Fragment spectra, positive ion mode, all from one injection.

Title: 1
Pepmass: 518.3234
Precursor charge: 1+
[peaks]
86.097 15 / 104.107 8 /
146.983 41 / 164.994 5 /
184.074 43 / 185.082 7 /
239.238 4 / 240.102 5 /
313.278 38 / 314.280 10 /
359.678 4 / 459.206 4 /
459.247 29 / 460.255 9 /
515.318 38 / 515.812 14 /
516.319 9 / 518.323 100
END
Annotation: The ion is C24H50NNaO7P+. Class: Glycerophospholipids. Retention 7.1 min.
Peak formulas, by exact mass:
- 86.097 = C5H12N+
- 104.107 = C5H14NO+
- 146.983 = C2H5NaO4P+
- 185.082 = C9H13O4+
- 239.238 = C16H31O+
- 313.278 = C22H35N+•
- 518.323 = precursor

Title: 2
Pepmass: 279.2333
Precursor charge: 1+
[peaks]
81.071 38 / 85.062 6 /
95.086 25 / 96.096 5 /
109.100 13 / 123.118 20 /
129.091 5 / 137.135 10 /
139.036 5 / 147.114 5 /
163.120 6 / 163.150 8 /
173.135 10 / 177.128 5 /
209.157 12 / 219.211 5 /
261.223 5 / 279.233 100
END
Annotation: The ion is C18H31O2+. Retention 7.3 min.
Peak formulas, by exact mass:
- 81.071 = C6H9+ (C12H22O2 lost)
- 95.086 = C7H11+ (C11H20O2 lost)
- 109.100 = C8H13+ (C10H18O2 lost)
- 123.118 = C9H15+ (C9H16O2 lost)
- 129.091 = C7H13O2+ (C11H18 lost)
- 177.128 = C12H17O+ (C6H14O lost)
- 219.211 = C16H27+ (C2H4O2 lost)
- 261.223 = C18H29O+ (H2O lost)
- 279.233 = precursor

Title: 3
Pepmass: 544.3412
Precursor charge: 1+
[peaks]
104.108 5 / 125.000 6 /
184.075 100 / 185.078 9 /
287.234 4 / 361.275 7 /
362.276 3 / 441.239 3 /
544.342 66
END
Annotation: Lipid: LPC 20:4 (C28H50NO7P, [M+H]+). Retention 6.9 min.
Peak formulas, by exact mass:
- 104.108 = C5H14NO+
- 125.000 = C2H6O4P+
- 184.075 = C5H15NO4P+
- 361.275 = C23H37O3+ (C5H14NO4P lost)
- 544.342 = precursor

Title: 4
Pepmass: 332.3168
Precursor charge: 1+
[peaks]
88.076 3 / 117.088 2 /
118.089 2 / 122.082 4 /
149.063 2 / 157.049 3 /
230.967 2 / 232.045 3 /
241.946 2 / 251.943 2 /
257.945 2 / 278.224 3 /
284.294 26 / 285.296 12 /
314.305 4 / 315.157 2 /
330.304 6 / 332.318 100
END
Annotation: The ion is C19H42NO3+. Retention 6.8 min.
Peak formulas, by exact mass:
- 88.076 = C4H10NO+
- 122.082 = C4H12NO3+
- 284.294 = C18H38NO+ (CH4O2 lost)
- 314.305 = C19H40NO2+ (H2O lost)
- 332.318 = precursor

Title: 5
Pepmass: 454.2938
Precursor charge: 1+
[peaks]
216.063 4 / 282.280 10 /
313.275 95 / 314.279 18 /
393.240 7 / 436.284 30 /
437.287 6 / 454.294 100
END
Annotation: Level 3: LPE 16:0 | C21H44NO7P | [M+H]+. Retention 7.2 min.
Peak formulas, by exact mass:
- 216.063 = C5H15NO6P+
- 282.280 = C18H36NO+ (C3H9O6P lost)
- 313.275 = C19H37O3+ (C2H8NO4P lost)
- 393.240 = C19H38O6P+ (C2H7NO lost)
- 436.284 = C21H43NO6P+ (H2O lost)
- 454.294 = precursor

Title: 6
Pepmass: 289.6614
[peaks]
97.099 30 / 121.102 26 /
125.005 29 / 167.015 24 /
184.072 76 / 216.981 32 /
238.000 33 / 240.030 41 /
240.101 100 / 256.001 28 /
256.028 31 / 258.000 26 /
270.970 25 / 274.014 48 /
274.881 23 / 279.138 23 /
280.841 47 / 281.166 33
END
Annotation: No confident match or formula. Retention 7.5 min.

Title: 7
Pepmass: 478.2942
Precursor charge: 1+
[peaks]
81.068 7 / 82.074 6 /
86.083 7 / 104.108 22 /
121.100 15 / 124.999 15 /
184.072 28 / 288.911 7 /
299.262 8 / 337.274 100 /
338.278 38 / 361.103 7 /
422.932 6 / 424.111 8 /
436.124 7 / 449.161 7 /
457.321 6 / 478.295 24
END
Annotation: The ion is C23H45NO7P+. Class: Glycerophospholipids. Retention 6.8 min.
Peak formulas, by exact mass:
- 104.108 = C5H14NO+
- 124.999 = C2H6O4P+
- 337.274 = C21H37O3+ (C2H8NO4P lost)
- 478.295 = precursor

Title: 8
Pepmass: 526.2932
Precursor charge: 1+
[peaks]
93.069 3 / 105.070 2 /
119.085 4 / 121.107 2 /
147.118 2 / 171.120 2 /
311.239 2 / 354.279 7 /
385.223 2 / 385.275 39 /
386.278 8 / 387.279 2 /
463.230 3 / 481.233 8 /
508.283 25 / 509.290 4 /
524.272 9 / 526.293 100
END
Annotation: LPE 22:6, C27H44NO7P, [M+H]+; lysophosphatidylethanolamine by its class-specific fragments. Retention 6.9 min.
Peak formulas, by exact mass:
- 93.069 = C7H9+
- 105.070 = C8H9+
- 119.085 = C9H11+
- 385.275 = C25H37O3+ (C2H8NO4P lost)
- 508.283 = C27H43NO6P+ (H2O lost)
- 509.290 = C27H44NO6P+•
- 526.293 = precursor

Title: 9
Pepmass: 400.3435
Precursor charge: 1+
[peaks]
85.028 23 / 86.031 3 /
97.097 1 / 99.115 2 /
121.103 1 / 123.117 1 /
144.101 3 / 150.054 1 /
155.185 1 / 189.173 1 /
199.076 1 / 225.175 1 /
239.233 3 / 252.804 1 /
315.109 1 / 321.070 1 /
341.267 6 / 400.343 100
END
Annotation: The ion is C23H46NO4+. Class: Fatty Acyls. Retention 7.7 min.
Peak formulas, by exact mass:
- 85.028 = C4H5O2+
- 123.117 = C9H15+
- 144.101 = C7H14NO2+
- 400.343 = precursor

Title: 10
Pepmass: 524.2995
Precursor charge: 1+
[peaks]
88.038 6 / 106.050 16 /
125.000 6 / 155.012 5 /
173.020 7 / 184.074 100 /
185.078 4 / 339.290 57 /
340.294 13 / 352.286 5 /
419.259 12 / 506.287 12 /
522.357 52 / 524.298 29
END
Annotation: C24H47NO9P+; most likely C24H46NO9P as [M+H]+. No structure assigned. Class: Glycerophospholipids. Retention 7.4 min.
Peak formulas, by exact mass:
- 106.050 = C3H8NO3+
- 125.000 = C2H6O4P+
- 155.012 = C3H8O5P+
- 184.074 = C5H15NO4P+
- 339.290 = C21H39O3+ (C3H8NO6P lost)
- 352.286 = C21H38NO3+ (C3H9O6P lost)
- 506.287 = C24H45NO8P+ (H2O lost)
- 524.298 = precursor

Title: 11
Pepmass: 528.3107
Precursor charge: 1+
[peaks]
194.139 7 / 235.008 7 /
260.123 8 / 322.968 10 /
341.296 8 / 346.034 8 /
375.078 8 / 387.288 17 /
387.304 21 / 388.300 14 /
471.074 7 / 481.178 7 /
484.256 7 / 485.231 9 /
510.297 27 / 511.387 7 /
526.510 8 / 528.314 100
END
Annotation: LPE 22:5, C27H46NO7P, [M+H]+; lysophosphatidylethanolamine by its class-specific fragments. Retention 7.1 min.
Peak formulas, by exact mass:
- 194.139 = C8H20NO4+
- 387.304 = C22H44O3P+ (C5H3NO4 lost)
- 388.300 = C21H43NO3P+ (C6H4O4 lost)
- 510.297 = C27H45NO6P+ (H2O lost)
- 528.314 = precursor

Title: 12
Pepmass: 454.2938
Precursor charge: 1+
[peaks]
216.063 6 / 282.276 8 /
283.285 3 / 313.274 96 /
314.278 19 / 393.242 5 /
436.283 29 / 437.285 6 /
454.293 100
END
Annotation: [M+H]+ of LPE 16:0, C21H44NO7P (rule-based lipid annotation). Retention 7.1 min.
Peak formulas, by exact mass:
- 216.063 = C5H15NO6P+
- 313.274 = C19H37O3+ (C2H8NO4P lost)
- 393.242 = C19H38O6P+ (C2H7NO lost)
- 436.283 = C21H43NO6P+ (H2O lost)
- 454.293 = precursor

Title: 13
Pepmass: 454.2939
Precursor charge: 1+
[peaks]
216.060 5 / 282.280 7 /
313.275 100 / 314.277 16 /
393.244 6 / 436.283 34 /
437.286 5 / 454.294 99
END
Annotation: Level 3: LPE 16:0 | C21H44NO7P | [M+H]+. Branching and the place of the chain on the backbone are not determined. Retention 7.2 min.
Peak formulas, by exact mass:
- 282.280 = C18H36NO+ (C3H9O6P lost)
- 313.275 = C19H37O3+ (C2H8NO4P lost)
- 436.283 = C21H43NO6P+ (H2O lost)
- 454.294 = precursor

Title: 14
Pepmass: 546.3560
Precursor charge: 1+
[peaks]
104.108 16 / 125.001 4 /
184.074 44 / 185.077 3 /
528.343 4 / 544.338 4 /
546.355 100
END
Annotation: Level 3: LPC 20:3 | C28H52NO7P | [M+H]+. Double-bond position and branching are not determined. Retention 7.3 min.
Peak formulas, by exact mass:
- 104.108 = C5H14NO+
- 184.074 = C5H15NO4P+
- 546.355 = precursor

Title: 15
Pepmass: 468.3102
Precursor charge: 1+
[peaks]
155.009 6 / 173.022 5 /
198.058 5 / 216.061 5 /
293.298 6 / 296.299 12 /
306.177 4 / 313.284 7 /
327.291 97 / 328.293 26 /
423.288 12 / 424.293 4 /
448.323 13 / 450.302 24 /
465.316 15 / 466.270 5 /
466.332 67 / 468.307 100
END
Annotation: Lipid: LPE 17:0 (C22H46NO7P, [M+H]+). Retention 7.6 min.
Peak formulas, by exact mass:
- 173.022 = C3H10O6P+
- 327.291 = C20H39O3+ (C2H8NO4P lost)
- 423.288 = C21H44O6P+ (CH3NO lost)
- 468.307 = precursor

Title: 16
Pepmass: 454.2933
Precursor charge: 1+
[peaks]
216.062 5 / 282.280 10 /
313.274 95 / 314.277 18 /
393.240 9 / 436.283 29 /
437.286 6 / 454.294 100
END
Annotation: Fragments are those of a lysophosphatidylethanolamine. Mass fits LPE 16:0, C21H44NO7P, as [M+H]+. Retention 7.1 min.
Peak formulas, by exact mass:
- 282.280 = C18H36NO+ (C3H9O6P lost)
- 313.274 = C19H37O3+ (C2H8NO4P lost)
- 393.240 = C19H38O6P+ (C2H7NO lost)
- 436.283 = C21H43NO6P+ (H2O lost)
- 454.294 = precursor

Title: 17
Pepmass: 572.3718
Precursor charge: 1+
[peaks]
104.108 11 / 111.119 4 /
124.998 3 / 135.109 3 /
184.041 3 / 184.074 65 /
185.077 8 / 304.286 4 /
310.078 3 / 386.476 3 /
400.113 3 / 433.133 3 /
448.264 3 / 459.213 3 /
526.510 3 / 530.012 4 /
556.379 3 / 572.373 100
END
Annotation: LPC 22:4, C30H54NO7P, [M+H]+; lysophosphatidylcholine by its class-specific fragments. The chain is known only by its carbons and double bonds. Retention 7.7 min.
Peak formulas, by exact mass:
- 104.108 = C5H14NO+
- 184.074 = C5H15NO4P+
- 304.286 = C17H38NO3+
- 572.373 = precursor

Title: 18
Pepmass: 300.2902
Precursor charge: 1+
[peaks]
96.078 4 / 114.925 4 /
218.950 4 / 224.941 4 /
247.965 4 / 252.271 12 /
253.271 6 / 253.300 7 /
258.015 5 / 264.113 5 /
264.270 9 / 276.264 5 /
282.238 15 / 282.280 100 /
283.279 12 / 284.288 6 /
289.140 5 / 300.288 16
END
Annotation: The ion is C18H38NO2+. Retention 6.6 min.
Peak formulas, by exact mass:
- 264.270 = C18H34N+ (2 H2O lost)
- 282.280 = C18H36NO+ (H2O lost)
- 300.288 = precursor

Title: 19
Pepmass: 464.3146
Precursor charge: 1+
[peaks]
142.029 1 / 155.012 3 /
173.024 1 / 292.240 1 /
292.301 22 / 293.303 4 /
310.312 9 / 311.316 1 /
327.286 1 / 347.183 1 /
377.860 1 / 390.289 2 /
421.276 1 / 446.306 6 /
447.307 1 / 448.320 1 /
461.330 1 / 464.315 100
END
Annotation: C23H47NO6P+; most likely C23H46NO6P as [M+H]+. No structure assigned. Class: Glycerophospholipids. Retention 7.6 min.
Chance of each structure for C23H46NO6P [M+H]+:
- CCCCCC=CCC=CCCCCCCCCNCCOP(=O)(O)OCC(O)CO (in silico), p=0.14
- something else, p=0.86
Peak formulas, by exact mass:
- 292.301 = C20H38N+ (C3H9O6P lost)
- 310.312 = C20H40NO+ (C3H7O5P lost)
- 464.315 = precursor

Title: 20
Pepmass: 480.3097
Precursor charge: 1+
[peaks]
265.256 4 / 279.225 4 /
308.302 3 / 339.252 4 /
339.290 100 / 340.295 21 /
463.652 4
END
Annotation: Lipid: LPE 18:1 (C23H46NO7P, [M+H]+). Retention 7.3 min.
Peak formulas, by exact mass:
- 339.252 = C20H35O4+ (C3H12NO3P lost)
- 339.290 = C21H39O3+ (C2H8NO4P lost)

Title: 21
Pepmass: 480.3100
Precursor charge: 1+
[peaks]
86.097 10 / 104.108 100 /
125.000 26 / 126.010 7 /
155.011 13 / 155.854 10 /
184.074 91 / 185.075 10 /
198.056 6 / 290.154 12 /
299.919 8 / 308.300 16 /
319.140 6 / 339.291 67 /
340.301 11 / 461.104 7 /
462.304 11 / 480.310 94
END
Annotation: The ion is C23H47NO7P+. Class: Glycerophospholipids. Retention 7.5 min.
Peak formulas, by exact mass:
- 86.097 = C5H12N+
- 104.108 = C5H14NO+
- 125.000 = C2H6O4P+
- 155.011 = C3H8O5P+
- 184.074 = C5H15NO4P+
- 339.291 = C21H39O3+ (C2H8NO4P lost)
- 480.310 = precursor

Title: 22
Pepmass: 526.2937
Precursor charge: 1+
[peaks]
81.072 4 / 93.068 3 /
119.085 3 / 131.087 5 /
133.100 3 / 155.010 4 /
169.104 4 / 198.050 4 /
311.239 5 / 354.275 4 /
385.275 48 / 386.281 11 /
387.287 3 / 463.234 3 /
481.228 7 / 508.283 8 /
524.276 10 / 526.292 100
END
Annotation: LPE 22:6, C27H44NO7P, [M+H]+; lysophosphatidylethanolamine by its class-specific fragments. Retention 6.9 min.
Peak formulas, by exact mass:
- 119.085 = C9H11+
- 131.087 = C10H11+
- 311.239 = C22H31O+
- 385.275 = C25H37O3+ (C2H8NO4P lost)
- 508.283 = C27H43NO6P+ (H2O lost)
- 526.292 = precursor

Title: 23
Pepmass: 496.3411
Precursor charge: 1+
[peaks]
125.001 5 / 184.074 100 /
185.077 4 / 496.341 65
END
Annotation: The ion is C24H51NO7P+. Class: Glycerophospholipids. Retention 7.1 min.
Peak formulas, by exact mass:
- 125.001 = C2H6O4P+
- 184.074 = C5H15NO4P+
- 496.341 = precursor

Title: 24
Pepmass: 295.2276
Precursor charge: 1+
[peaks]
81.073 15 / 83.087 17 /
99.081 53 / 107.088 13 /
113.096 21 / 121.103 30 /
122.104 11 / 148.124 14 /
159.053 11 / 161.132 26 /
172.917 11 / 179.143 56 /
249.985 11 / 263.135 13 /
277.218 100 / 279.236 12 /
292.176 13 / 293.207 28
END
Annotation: C18H31O3+; most likely C18H30O3 as [M+H]+. No structure assigned. Retention 7.4 min.
Peak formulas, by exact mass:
- 99.081 = C6H11O+ (C12H20O2 lost)
- 113.096 = C7H13O+ (C11H18O2 lost)
- 161.132 = C12H17+ (C6H14O3 lost)
- 179.143 = C12H19O+ (C6H12O2 lost)
- 277.218 = C18H29O2+ (H2O lost)

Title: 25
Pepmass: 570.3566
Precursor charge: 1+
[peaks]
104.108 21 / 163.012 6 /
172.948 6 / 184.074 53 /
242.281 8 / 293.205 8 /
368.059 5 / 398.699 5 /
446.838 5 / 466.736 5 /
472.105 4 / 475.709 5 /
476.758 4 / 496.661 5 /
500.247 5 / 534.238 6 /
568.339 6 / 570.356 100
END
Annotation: [M+H]+ of LPC 22:5, C30H52NO7P (rule-based lipid annotation). Retention 7.4 min.
Peak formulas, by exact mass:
- 104.108 = C5H14NO+
- 184.074 = C5H15NO4P+
- 570.356 = precursor

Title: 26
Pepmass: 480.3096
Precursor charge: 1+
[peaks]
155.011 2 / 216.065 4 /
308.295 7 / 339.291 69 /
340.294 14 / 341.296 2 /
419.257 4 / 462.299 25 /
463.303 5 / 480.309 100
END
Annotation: Lipid: LPE 18:1 (C23H46NO7P, [M+H]+). Retention 7.4 min.
Peak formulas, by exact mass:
- 308.295 = C20H38NO+ (C3H9O6P lost)
- 339.291 = C21H39O3+ (C2H8NO4P lost)
- 419.257 = C21H40O6P+ (C2H7NO lost)
- 462.299 = C23H45NO6P+ (H2O lost)
- 480.309 = precursor

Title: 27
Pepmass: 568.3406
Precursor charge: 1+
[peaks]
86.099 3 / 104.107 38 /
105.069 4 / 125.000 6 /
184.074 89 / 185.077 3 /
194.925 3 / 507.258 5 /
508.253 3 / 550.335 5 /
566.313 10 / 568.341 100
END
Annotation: Level 3: LPC 22:6 | C30H50NO7P | [M+H]+. Retention 7.0 min.
Peak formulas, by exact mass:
- 104.107 = C5H14NO+
- 125.000 = C2H6O4P+
- 184.074 = C5H15NO4P+
- 568.341 = precursor

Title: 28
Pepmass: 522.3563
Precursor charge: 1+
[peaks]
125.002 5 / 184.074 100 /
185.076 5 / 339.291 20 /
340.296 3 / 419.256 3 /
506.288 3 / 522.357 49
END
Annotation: The ion is C26H53NO7P+. Class: Glycerophospholipids. Retention 7.3 min.
Peak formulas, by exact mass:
- 184.074 = C5H15NO4P+
- 339.291 = C21H39O3+ (C5H14NO4P lost)
- 522.357 = precursor

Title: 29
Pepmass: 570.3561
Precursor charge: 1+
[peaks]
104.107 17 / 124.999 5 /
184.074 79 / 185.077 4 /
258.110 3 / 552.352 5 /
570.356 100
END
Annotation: Lipid: LPC 22:5 (C30H52NO7P, [M+H]+). Retention 7.2 min.
Peak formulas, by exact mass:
- 104.107 = C5H14NO+
- 184.074 = C5H15NO4P+
- 570.356 = precursor

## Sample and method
Organism or sample type: Mus musculus
Acquired on: maXis
Material: small intestine
Study: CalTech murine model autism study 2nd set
